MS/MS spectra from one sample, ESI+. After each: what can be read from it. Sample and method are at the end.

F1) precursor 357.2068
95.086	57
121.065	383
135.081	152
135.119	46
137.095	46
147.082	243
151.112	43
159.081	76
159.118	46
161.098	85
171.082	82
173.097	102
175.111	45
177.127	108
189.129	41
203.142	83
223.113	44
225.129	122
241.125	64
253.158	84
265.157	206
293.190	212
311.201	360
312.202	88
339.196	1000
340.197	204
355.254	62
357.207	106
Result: Ion C22H29O4+, likely [M+H]+ of C22H28O4; structure open. Class: Steroids and steroid derivatives. Confidence 0.98. Retention 4.1 min.
Candidates for C22H28O4 [M+H]+, with the chance of each: 0.08 CC(C(=O)O)C1CCC2C3CCC4=CC(=O)C=CC4(C)C3C(=O)CC12C; 0.05 CC1CC2C3CCC4=CC(=O)C=CC4(C)C3CCC2(C)C1C(=O)C(=O)O; 0.05 CC(C(=O)O)C1CCC2C3CCC4=CC(=O)C=CC4(C)C3CC(=O)C12C (in silico); 0.04 CC1CC2C3CCC4=CC(=O)C=CC4(C)C34OC4CC2(C)C1C(=O)CO; 0.78 none of these

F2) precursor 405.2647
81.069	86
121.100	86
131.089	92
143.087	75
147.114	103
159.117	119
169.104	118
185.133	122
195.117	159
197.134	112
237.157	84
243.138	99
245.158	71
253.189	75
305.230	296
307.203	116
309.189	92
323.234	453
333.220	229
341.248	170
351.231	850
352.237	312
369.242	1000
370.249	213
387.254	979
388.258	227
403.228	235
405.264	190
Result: Tentative: 3a-7,12-diketo-cholanic-acid (C24H36O5, [M+H]+), C12C(=O)CC3CC(O)CCC3(C)C1CC(=O)C1(C)C(C(C)CCC(=O)O)CCC21, or a close isomer. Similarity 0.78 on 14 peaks. Retention 4.2 min.

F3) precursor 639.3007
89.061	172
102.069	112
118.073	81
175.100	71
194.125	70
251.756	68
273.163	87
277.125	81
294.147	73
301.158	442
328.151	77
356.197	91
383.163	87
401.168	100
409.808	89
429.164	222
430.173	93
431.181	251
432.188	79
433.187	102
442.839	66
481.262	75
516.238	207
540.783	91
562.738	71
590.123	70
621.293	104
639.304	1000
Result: Ion C32H38F3N8O3+; neutral C32H37F3N8O3, RDBE 17; structure open. Retention 4.3 min.

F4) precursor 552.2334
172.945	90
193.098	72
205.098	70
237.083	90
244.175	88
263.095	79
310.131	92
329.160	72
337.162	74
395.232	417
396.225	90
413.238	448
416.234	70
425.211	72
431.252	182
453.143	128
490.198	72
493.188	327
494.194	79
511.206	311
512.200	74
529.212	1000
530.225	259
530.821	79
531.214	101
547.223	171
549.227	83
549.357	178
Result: No annotation. Retention 4.5 min.

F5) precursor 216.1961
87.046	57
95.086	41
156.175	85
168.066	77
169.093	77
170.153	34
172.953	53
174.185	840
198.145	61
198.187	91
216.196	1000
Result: Ion C12H26NO2+, likely [M+H]+ of C12H25NO2; structure open. Class: Carboxylic acids and derivatives. Confidence 0.96. Retention 4.5 min.
Candidates for C12H25NO2 [M+H]+, with the chance of each: 0.20 CCCCCCCCN(CCO)C(C)=O (in silico); 0.80 none of these

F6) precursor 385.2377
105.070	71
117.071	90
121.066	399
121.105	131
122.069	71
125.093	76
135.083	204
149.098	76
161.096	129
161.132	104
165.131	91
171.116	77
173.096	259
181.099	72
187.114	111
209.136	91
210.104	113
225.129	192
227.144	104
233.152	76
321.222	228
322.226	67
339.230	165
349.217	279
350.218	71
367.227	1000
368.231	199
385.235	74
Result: The ion is C24H33O4+. Confidence 0.99. Retention 4.6 min.

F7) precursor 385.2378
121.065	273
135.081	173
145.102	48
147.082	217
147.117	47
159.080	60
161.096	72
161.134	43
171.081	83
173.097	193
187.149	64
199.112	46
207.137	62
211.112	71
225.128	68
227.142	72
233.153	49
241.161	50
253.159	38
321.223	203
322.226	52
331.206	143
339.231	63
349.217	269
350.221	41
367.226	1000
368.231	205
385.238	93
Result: The ion is C24H33O4+. Confidence 1.00. Retention 4.6 min.

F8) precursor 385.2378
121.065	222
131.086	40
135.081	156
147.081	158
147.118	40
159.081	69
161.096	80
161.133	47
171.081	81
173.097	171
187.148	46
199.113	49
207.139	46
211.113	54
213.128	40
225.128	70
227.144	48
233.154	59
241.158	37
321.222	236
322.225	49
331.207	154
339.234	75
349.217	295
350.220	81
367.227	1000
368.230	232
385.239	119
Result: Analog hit: 3-alpha-7-beta-12-keto | CC(CCC(=O)O)C1CCC2C3C(O)CC4CC(O)CCC4(C)C3CC(=O)C12C | [M+H-2H2O]+ | delta +13.9793 | +O -H2. Ion formula C24H33O4+. The scaffold is a hypothesis. Retention 4.6 min.

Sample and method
Source: Homo sapiens
MS platform: maXis
Study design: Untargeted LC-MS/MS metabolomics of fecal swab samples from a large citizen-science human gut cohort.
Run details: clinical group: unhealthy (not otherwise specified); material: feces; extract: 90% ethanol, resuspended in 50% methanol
Title: AmericanGut3K dataset
